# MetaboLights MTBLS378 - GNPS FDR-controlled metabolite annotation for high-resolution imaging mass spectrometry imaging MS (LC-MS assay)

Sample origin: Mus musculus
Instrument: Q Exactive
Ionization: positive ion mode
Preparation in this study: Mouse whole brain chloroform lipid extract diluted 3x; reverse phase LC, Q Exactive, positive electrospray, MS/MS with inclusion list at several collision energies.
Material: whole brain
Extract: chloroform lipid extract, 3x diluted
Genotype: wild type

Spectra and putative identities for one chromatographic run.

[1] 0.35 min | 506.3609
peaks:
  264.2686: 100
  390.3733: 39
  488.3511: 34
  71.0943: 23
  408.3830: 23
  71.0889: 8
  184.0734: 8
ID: [M+H]+ of CerP 26:1;O2, C26H52NO6P. Confidence 0.97.
Peak formulas, by exact mass: 264.2686 C18H34N+ | 408.3830 C26H50NO2+ | 488.3511 C26H51NO5P+

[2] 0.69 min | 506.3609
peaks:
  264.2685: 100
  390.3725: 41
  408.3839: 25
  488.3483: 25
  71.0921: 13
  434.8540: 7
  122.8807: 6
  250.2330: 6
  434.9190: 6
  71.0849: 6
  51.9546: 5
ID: [M+H]+ of CerP 26:1;O2, C26H52NO6P. Confidence 0.95.
Peak formulas, by exact mass: 71.0849 C5H11+ | 264.2685 C18H34N+ | 408.3839 C26H50NO2+ | 488.3483 C26H51NO5P+

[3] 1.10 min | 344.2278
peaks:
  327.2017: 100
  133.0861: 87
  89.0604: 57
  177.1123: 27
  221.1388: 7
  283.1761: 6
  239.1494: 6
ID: Best structure, with high confidence: heptaethylene glycol, OCCOCCOCCOCCOCCOCCOCCO (C14H30O8, [M+NH4]+). Class: Organooxygen compounds. Confidence 0.95.
Peak formulas, by exact mass: 89.0604 C4H9O2+ (piece *CCOCCO) | 133.0861 C6H13O3+ (piece *CCOCCOCCO) | 177.1123 C8H17O4+ (piece *CCOCCOCCOCCO) | 239.1494 C10H23O6+ (piece *OCCOCCOCCOCCOCCO) | 283.1761 C12H27O7+ (piece *OCCOCCOCCOCCOCCOCCO) | 327.2017 C14H31O8+
Candidates for C14H30O8 [M+NH4]+, with the chance of each: heptaethylene glycol, OCCOCCOCCOCCOCCOCCOCCO (0.95) | not listed (0.05)

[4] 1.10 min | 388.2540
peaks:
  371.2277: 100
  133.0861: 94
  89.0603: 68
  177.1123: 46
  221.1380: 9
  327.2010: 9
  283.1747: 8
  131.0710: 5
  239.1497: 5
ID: Best structure, with high confidence: Octaethylene glycol, OCCOCCOCCOCCOCCOCCOCCOCCO (C16H34O9, [M+NH4]+). Class: Organooxygen compounds. Confidence 0.92.
Peak formulas, by exact mass: 89.0603 C4H9O2+ (piece *CCOCCO) | 131.0710 C6H11O3+ | 133.0861 C6H13O3+ (piece *CCOCCOCCO) | 177.1123 C8H17O4+ (piece *CCOCCOCCOCCO) | 239.1497 C10H23O6+ (piece *OCCOCCOCCOCCOCCO) | 283.1747 C12H27O7+ (piece *OCCOCCOCCOCCOCCOCCO) | 327.2010 C14H31O8+ (piece *OCCOCCOCCOCCOCCOCCOCCO) | 371.2277 C16H35O9+
Candidates for C16H34O9 [M+NH4]+, with the chance of each: Octaethylene glycol, OCCOCCOCCOCCOCCOCCOCCOCCO (0.92) | not listed (0.08)

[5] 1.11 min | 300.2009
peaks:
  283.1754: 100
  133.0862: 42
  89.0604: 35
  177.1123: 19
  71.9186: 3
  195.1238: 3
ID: Best structure, with high confidence: Hexaethylene glycol, OCCOCCOCCOCCOCCOCCO (C12H26O7, [M+NH4]+). Class: Organooxygen compounds. Confidence 0.93.
Peak formulas, by exact mass: 89.0604 C4H9O2+ (piece *CCOCCO) | 133.0862 C6H13O3+ (piece *CCOCCOCCO) | 283.1754 C12H27O7+
Candidates for C12H26O7 [M+NH4]+, with the chance of each: Hexaethylene glycol, OCCOCCOCCOCCOCCOCCO (0.93) | not listed (0.07)

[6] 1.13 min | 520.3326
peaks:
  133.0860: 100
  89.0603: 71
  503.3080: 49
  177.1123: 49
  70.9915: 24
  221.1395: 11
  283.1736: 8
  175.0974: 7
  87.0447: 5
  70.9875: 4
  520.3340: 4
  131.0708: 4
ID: [M+NH4]+ of C22H46O12. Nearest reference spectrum undecaethylene glycol, C(COCCOCCO)OCCOCCOCCOCCOCCOCCOCCOCCO; the fit is partial, so an isomer is as likely. Belongs to Organooxygen compounds.
Peak formulas, by exact mass: 87.0447 C4H7O2+ | 89.0603 C4H9O2+ | 131.0708 C6H11O3+ | 133.0860 C6H13O3+ | 175.0974 C8H15O4+ | 177.1123 C8H17O4+ | 221.1395 C10H21O5+ | 503.3080 C22H47O12+ | 520.3340 C22H50NO12+ (precursor)

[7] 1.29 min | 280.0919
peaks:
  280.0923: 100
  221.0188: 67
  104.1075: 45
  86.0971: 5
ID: Best structure, with high confidence: Glycero-3-phosphocholine, C[N+](C)(C)CCOP(=O)([O-])OCC(O)CO (C8H20NO6P, [M+Na]+). Class: Glycerophospholipids. Confidence 0.98.
Peak formulas, by exact mass: 86.0971 C5H12N+ | 104.1075 C5H14NO+ choline | 221.0188 C5H11NaO6P+ (piece *CCOP(=O)([O-])OCC(O)CO) | 280.0923 C8H20NNaO6P+ (precursor)
Candidates for C8H20NO6P [M+Na]+, with the chance of each: Glycero-3-phosphocholine, C[N+](C)(C)CCOP(=O)([O-])OCC(O)CO (0.98) | not listed (0.02)

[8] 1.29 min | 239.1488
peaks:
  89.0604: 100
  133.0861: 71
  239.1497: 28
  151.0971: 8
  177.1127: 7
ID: Ion formula C10H23O6+; adduct and structure open. Class: Organooxygen compounds. Possibly formed in the source. Confidence 1.00.
Peak formulas, by exact mass: 89.0604 C4H9O2+ | 133.0861 C6H13O3+ | 151.0971 C6H15O4+ | 177.1127 C8H17O4+ | 239.1497 C10H23O6+ (precursor)

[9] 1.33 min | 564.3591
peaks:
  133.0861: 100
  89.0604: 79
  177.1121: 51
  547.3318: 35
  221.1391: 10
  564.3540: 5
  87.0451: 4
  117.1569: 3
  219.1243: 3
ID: [M+NH4]+ of C24H50O13. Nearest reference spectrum dodecaethylene glycol, C(COCCOCCOCCOCCO)OCCOCCOCCOCCOCCOCCOCCO; the fit is partial, so an isomer is as likely. Belongs to Organic oxygen compounds / Organooxygen compounds.
Peak formulas, by exact mass: 87.0451 C4H7O2+ | 89.0604 C4H9O2+ | 133.0861 C6H13O3+ | 177.1121 C8H17O4+ | 221.1391 C10H21O5+ | 547.3318 C24H51O13+ | 564.3540 C24H54NO13+ (precursor)

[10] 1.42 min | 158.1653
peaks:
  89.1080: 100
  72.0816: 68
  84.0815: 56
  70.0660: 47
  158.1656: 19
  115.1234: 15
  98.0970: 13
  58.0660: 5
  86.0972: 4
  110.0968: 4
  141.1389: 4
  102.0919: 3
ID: C8H20N3+; most likely C8H19N3 as [M+H]+. No structure assigned. Class: Organonitrogen compounds. Confidence 0.96.
Peak formulas, by exact mass: 58.0660 C3H8N+ | 70.0660 C4H8N+ | 72.0816 C4H10N+ | 84.0815 C5H10N+ | 89.1080 C4H13N2+ | 98.0970 C6H12N+ | 115.1234 C6H15N2+ | 158.1656 C8H20N3+ (precursor)
Candidates for C8H19N3 [M+H]+, with the chance of each: NCC=CCNCCCCN (in silico) (0.15) | CNCCCNCC=CCN (in silico) (0.03) | not listed (0.82)

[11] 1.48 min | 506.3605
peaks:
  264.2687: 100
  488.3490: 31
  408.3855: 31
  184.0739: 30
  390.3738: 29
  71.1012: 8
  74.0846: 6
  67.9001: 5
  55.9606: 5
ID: [M+H]+ of CerP 26:1;O2, C26H52NO6P. Confidence 0.97.
Peak formulas, by exact mass: 264.2687 C18H34N+ | 408.3855 C26H50NO2+ | 488.3490 C26H51NO5P+

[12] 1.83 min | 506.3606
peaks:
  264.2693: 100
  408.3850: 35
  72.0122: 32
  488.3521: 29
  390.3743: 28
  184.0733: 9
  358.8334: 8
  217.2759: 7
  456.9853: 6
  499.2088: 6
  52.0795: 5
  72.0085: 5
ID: [M+H]+ of CerP 26:1;O2, C26H52NO6P. Confidence 0.94.
Peak formulas, by exact mass: 72.0085 C2H2NO2+ | 264.2693 C18H34N+ | 408.3850 C26H50NO2+ | 488.3521 C26H51NO5P+

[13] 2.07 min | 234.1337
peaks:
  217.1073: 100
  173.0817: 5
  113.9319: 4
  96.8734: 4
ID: Ion formula C10H20NO5+; adduct and structure open. Confidence 0.98.
Peak formulas, by exact mass: 173.0817 C8H13O4+ | 217.1073 C10H17O5+
Candidates for C10H16O5 [M+NH4]+, with the chance of each: Lactone G (AA-DEG), O=C1CCCCC(=O)OCCOCCO1 (0.12) | not listed (0.88)

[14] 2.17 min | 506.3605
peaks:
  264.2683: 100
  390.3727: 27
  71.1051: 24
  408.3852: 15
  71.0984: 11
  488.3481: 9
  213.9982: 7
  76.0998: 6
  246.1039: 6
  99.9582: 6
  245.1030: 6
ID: [M+H]+ of CerP 26:1;O2, C26H52NO6P. Confidence 0.94.
Peak formulas, by exact mass: 264.2683 C18H34N+ | 408.3852 C26H50NO2+ | 488.3481 C26H51NO5P+

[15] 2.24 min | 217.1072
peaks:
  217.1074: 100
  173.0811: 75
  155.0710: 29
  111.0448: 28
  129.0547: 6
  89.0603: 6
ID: Ion formula C10H17O5+; adduct and structure open. Confidence 0.95.
Peak formulas, by exact mass: 89.0603 C4H9O2+ | 111.0448 C6H7O2+ | 129.0547 C6H9O3+ | 155.0710 C8H11O3+ | 173.0811 C8H13O4+ | 217.1074 C10H17O5+ (precursor)
Candidates, with the chance of each: bis(2-hydroxyethyl) hexanedioate, O=C(CCCCC(=O)OCCO)OCCO as [M+H-H2O]+ (0.14) | Lactone G (AA-DEG), O=C1CCCCC(=O)OCCOCCO1 as [M+H]+ (0.14) | 6-[2-(2-hydroxyethoxy)ethoxy]-6-oxohexanoic acid, O=C(O)CCCCC(=O)OCCOCCO as [M+H-H2O]+ (0.10) | not listed (0.62)

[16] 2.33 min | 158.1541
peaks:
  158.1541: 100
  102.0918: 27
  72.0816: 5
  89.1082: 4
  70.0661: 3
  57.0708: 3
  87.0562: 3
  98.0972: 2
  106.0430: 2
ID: C9H20NO+; most likely C9H19NO as [M+H]+. No structure assigned. Confidence 0.95.
Peak formulas, by exact mass: 57.0708 C4H9+ | 70.0661 C4H8N+ | 72.0816 C4H10N+ | 98.0972 C6H12N+ | 102.0918 C5H12NO+ | 158.1541 C9H20NO+ (precursor)
Candidates for C9H19NO [M+H]+, with the chance of each: N,N-dibutylformamide, CCCCN(C=O)CCCC (0.14) | 3-methyl-N-(2-methylpropyl)butanamide, CC(C)CNC(=O)CC(C)C (0.04) | not listed (0.82)

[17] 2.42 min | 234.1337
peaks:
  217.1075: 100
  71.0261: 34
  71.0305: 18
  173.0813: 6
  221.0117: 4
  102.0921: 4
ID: Ion formula C10H20NO5+; adduct and structure open. Confidence 0.96.
Peak formulas, by exact mass: 173.0813 C8H13O4+ | 217.1075 C10H17O5+
Candidates for C10H16O5 [M+NH4]+, with the chance of each: Lactone G (AA-DEG), O=C1CCCCC(=O)OCCOCCO1 (0.10) | not listed (0.90)

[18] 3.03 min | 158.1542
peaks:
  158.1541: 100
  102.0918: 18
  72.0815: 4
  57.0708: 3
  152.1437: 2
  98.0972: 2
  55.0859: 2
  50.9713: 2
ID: C9H20NO+; most likely C9H19NO as [M+H]+. No structure assigned. Confidence 0.95.
Peak formulas, by exact mass: 57.0708 C4H9+ | 72.0815 C4H10N+ | 98.0972 C6H12N+ | 102.0918 C5H12NO+ | 158.1541 C9H20NO+ (precursor)
Candidates for C9H19NO [M+H]+, with the chance of each: N,N-dibutylformamide, CCCCN(C=O)CCCC (0.14) | 3-methyl-N-(2-methylpropyl)butanamide, CC(C)CNC(=O)CC(C)C (0.04) | not listed (0.82)

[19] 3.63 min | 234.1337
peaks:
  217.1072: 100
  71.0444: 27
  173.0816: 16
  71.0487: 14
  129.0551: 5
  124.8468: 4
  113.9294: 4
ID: Ion formula C10H20NO5+; adduct and structure open. Confidence 1.00.
Peak formulas, by exact mass: 71.0487 C4H7O+ | 129.0551 C6H9O3+ | 173.0816 C8H13O4+ | 217.1072 C10H17O5+

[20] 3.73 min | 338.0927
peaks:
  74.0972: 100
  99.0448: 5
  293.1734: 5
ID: No confident match or formula.

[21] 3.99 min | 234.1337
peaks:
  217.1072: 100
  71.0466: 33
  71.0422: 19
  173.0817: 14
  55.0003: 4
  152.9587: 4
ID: Ion formula C10H20NO5+; adduct and structure open. Confidence 0.96.
Peak formulas, by exact mass: 173.0817 C8H13O4+ | 217.1072 C10H17O5+
Candidates for C10H16O5 [M+NH4]+, with the chance of each: Lactone G (AA-DEG), O=C1CCCCC(=O)OCCOCCO1 (0.17) | (2-methyl-1-oxopropan-2-yl) 2-acetyloxy-2-methylpropanoate, CC(=O)OC(C)(C)C(=O)OC(C)(C)C=O (0.09) | 3-[5-(1,3-dioxolan-2-yl)oxolan-2-yl]propanoic acid, O=C(O)CCC1CCC(C2OCCO2)O1 (0.03) | not listed (0.71)

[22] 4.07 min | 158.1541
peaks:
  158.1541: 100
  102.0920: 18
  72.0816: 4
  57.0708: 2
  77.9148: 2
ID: C9H20NO+; most likely C9H19NO as [M+H]+. No structure assigned. Confidence 0.91.
Peak formulas, by exact mass: 57.0708 C4H9+ | 72.0816 C4H10N+ | 102.0920 C5H12NO+ | 158.1541 C9H20NO+ (precursor)
Candidates for C9H19NO [M+H]+, with the chance of each: N,N-dibutylformamide, CCCCN(C=O)CCCC (0.30) | N-butyl-N-(2-methylpropyl)formamide, CCCCN(C=O)CC(C)C (0.06) | not listed (0.64)
